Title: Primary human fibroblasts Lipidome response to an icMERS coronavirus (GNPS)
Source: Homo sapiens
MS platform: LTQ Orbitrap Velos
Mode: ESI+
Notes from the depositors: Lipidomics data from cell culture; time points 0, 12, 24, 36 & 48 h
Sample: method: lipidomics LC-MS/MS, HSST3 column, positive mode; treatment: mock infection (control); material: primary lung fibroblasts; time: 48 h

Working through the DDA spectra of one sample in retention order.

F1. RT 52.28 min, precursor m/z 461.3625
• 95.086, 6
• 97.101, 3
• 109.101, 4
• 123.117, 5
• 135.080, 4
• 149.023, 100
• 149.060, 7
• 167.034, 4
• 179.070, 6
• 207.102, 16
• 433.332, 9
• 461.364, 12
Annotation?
The ion is C29H49O4+. Likely class: Benzene and substituted derivatives.
Peak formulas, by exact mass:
461.364 C29H49O4+ (precursor)
433.332 C27H45O4+
207.102 C12H15O3+
179.070 C10H11O3+
149.060 C9H9O2+
149.023 C8H5O3+
123.117 C9H15+
95.086 C7H11+

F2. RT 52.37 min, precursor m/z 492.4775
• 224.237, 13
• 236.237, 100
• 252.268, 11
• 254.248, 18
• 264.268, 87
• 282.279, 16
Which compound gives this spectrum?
Level 3: Cer 32:1;O2 | C32H63NO3 | [M+H-H2O]+. Only the total of carbons and double bonds is known.
Peak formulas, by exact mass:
282.279 C18H36NO+
264.268 C18H34N+
254.248 C16H32NO+
252.268 C17H34N+
236.237 C16H30N+
224.237 C15H30N+

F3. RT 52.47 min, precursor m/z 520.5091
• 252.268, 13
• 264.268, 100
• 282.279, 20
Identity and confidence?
Level 3: Cer 18:1;O2/16:0 | C34H67NO3 | [M+H-H2O]+. Double-bond positions are not determined.
Peak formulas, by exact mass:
282.279 C18H36NO+
264.268 C18H34N+
252.268 C17H34N+

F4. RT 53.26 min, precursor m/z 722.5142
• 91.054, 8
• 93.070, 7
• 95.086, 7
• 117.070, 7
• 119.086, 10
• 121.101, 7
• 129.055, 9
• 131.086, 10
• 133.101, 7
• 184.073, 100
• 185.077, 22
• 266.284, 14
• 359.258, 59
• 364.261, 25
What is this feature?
The ion is C41H73NO7P+. Likely class: Glycerophospholipids.
Peak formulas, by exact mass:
359.258 C23H35O3+
266.284 C18H36N+
184.073 C5H15NO4P+
133.101 C10H13+
131.086 C10H11+
129.055 C6H9O3+
121.101 C9H13+
119.086 C9H11+
117.070 C9H9+
95.086 C7H11+
93.070 C7H9+
91.054 C7H7+

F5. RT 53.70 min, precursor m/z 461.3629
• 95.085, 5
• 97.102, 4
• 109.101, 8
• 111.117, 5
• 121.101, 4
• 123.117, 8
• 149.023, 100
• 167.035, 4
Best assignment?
The ion is C29H49O4+. Likely class: Benzene and substituted derivatives.
Peak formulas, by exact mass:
167.035 C8H7O4+
149.023 C8H5O3+
123.117 C9H15+
121.101 C9H13+
111.117 C8H15+
109.101 C8H13+
97.102 C7H13+
95.085 C7H11+

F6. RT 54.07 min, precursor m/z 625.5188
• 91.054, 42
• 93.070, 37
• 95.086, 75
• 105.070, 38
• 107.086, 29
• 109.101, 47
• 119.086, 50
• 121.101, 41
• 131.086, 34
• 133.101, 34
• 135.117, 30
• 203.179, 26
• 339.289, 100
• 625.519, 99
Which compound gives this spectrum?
Likely formula C41H70O5 ([M+H-H2O]+, ion C41H69O4+). Likely class: Glycerolipids.
Peak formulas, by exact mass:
625.519 C41H69O4+ (precursor)
339.289 C21H39O3+
203.179 C15H23+
135.117 C10H15+
133.101 C10H13+
131.086 C10H11+
121.101 C9H13+
119.086 C9H11+
109.101 C8H13+
107.086 C8H11+
105.070 C8H9+
95.086 C7H11+
93.070 C7H9+
91.054 C7H7+

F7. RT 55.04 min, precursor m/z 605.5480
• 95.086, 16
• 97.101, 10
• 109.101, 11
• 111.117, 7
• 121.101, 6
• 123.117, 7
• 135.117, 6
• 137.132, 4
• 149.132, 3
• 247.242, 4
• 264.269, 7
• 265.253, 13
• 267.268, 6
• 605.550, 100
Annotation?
Likely formula C39H74O5 ([M+H-H2O]+, ion C39H73O4+). Likely class: Glycerolipids.
Peak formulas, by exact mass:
605.550 C39H73O4+ (precursor)
267.268 C18H35O+
265.253 C18H33O+
247.242 C18H31+
149.132 C11H17+
137.132 C10H17+
135.117 C10H15+
123.117 C9H15+
121.101 C9H13+
111.117 C8H15+
109.101 C8H13+
97.101 C7H13+
95.086 C7H11+

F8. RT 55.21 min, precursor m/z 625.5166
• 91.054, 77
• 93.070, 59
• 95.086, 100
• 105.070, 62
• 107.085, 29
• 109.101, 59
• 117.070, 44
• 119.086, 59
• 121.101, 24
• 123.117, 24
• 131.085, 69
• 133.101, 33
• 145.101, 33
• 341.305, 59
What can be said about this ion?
Likely formula C41H70O5 ([M+H-H2O]+, ion C41H69O4+). Likely class: Glycerolipids.
Peak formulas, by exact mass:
341.305 C21H41O3+
145.101 C11H13+
133.101 C10H13+
131.085 C10H11+
123.117 C9H15+
121.101 C9H13+
119.086 C9H11+
117.070 C9H9+
109.101 C8H13+
107.085 C8H11+
105.070 C8H9+
95.086 C7H11+
93.070 C7H9+
91.054 C7H7+

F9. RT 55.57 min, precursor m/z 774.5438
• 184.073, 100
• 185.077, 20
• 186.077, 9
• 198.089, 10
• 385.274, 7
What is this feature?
The ion is C45H77NO7P+. Likely class: Glycerophospholipids.
Peak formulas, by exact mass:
198.089 C6H17NO4P+
184.073 C5H15NO4P+

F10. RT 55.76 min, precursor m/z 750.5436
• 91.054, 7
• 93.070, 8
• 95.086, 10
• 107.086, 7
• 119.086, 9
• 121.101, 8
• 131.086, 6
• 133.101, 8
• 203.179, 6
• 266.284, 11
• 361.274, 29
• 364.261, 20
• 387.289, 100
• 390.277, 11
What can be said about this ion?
The ion is C43H77NO7P+. Likely class: Glycerophospholipids.
Peak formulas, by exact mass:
387.289 C25H39O3+
361.274 C23H37O3+
266.284 C18H36N+
203.179 C15H23+
133.101 C10H13+
131.086 C10H11+
121.101 C9H13+
119.086 C9H11+
107.086 C8H11+
95.086 C7H11+
93.070 C7H9+
91.054 C7H7+

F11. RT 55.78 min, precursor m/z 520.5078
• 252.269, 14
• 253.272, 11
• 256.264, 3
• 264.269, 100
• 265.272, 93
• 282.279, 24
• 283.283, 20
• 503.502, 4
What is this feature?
Fragments are those of a ceramide. Mass fits Cer 18:1;O2/16:0, C34H67NO3, as [M+H-H2O]+. Double-bond positions are not determined.
Peak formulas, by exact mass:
282.279 C18H36NO+
264.269 C18H34N+
252.269 C17H34N+

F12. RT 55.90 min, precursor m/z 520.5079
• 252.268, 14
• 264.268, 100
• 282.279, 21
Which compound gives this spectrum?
Level 3: Cer 18:1;O2/16:0 | C34H67NO3 | [M+H-H2O]+.
Peak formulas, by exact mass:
282.279 C18H36NO+
264.268 C18H34N+
252.268 C17H34N+

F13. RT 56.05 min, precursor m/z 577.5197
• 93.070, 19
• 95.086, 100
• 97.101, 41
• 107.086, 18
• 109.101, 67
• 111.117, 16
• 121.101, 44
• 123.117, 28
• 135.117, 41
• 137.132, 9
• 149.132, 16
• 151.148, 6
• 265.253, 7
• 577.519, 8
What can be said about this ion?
The ion is C37H69O4+. Likely class: Glycerolipids.
Peak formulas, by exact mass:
577.519 C37H69O4+ (precursor)
265.253 C18H33O+
151.148 C11H19+
149.132 C11H17+
137.132 C10H17+
135.117 C10H15+
123.117 C9H15+
121.101 C9H13+
111.117 C8H15+
109.101 C8H13+
107.086 C8H11+
97.101 C7H13+
95.086 C7H11+
93.070 C7H9+

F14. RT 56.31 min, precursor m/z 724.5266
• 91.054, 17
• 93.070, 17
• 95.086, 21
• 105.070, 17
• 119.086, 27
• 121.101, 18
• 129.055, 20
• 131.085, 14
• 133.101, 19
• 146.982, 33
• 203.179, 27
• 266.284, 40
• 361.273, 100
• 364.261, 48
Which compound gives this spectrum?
The ion is C41H75NO7P+. Likely class: Glycerophospholipids.
Peak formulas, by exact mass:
361.273 C23H37O3+
266.284 C18H36N+
203.179 C15H23+
133.101 C10H13+
131.085 C10H11+
129.055 C6H9O3+
121.101 C9H13+
119.086 C9H11+
105.070 C8H9+
95.086 C7H11+
93.070 C7H9+
91.054 C7H7+

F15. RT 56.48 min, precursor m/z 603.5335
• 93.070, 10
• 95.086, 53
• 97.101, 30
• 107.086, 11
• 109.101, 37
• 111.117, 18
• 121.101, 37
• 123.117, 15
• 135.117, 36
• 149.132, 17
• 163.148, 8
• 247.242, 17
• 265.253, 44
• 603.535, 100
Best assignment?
Likely formula C39H72O5 ([M+H-H2O]+, ion C39H71O4+). Likely class: Glycerolipids.
Peak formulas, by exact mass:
603.535 C39H71O4+ (precursor)
265.253 C18H33O+
247.242 C18H31+
163.148 C12H19+
149.132 C11H17+
135.117 C10H15+
123.117 C9H15+
121.101 C9H13+
111.117 C8H15+
109.101 C8H13+
107.086 C8H11+
97.101 C7H13+
95.086 C7H11+
93.070 C7H9+

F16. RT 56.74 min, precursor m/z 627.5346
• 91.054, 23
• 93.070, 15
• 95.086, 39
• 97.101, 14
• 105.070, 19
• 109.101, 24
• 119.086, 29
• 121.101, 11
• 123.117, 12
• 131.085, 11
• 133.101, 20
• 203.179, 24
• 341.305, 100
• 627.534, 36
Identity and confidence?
Likely formula C41H72O5 ([M+H-H2O]+, ion C41H71O4+). Likely class: Glycerolipids.
Peak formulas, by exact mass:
627.534 C41H71O4+ (precursor)
341.305 C21H41O3+
203.179 C15H23+
133.101 C10H13+
131.085 C10H11+
123.117 C9H15+
121.101 C9H13+
119.086 C9H11+
109.101 C8H13+
105.070 C8H9+
97.101 C7H13+
95.086 C7H11+
93.070 C7H9+
91.054 C7H7+

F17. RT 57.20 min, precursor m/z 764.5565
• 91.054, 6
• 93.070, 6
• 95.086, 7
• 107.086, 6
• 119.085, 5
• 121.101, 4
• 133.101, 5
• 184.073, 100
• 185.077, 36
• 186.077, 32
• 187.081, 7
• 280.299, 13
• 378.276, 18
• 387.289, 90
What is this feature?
ether phosphatidylcholine; PC O-36:6; C44H78NO7P; [M+H]+.
Peak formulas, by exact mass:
387.289 C25H39O3+
280.299 C19H38N+
184.073 C5H15NO4P+
133.101 C10H13+
121.101 C9H13+
119.085 C9H11+
107.086 C8H11+
95.086 C7H11+
93.070 C7H9+
91.054 C7H7+

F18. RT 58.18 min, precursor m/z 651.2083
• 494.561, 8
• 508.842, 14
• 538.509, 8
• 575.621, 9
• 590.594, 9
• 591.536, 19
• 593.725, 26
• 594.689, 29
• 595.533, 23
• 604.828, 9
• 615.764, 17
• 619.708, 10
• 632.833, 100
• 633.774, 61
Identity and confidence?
No confident match or formula.

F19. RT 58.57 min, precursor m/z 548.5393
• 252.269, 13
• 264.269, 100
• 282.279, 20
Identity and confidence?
[M+H-H2O]+ of Cer 18:1;O2/18:0, C36H71NO3 (rule-based lipid annotation).
Peak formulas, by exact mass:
282.279 C18H36NO+
264.269 C18H34N+
252.269 C17H34N+

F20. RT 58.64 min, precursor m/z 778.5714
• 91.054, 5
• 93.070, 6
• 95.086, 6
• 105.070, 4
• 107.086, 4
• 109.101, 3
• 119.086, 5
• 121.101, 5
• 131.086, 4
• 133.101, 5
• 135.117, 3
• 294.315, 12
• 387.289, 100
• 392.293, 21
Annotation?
The ion is C45H81NO7P+. Likely class: Glycerophospholipids.
Peak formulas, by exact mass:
387.289 C25H39O3+
294.315 C20H40N+
133.101 C10H13+
131.086 C10H11+
121.101 C9H13+
119.086 C9H11+
107.086 C8H11+
95.086 C7H11+
93.070 C7H9+
91.054 C7H7+
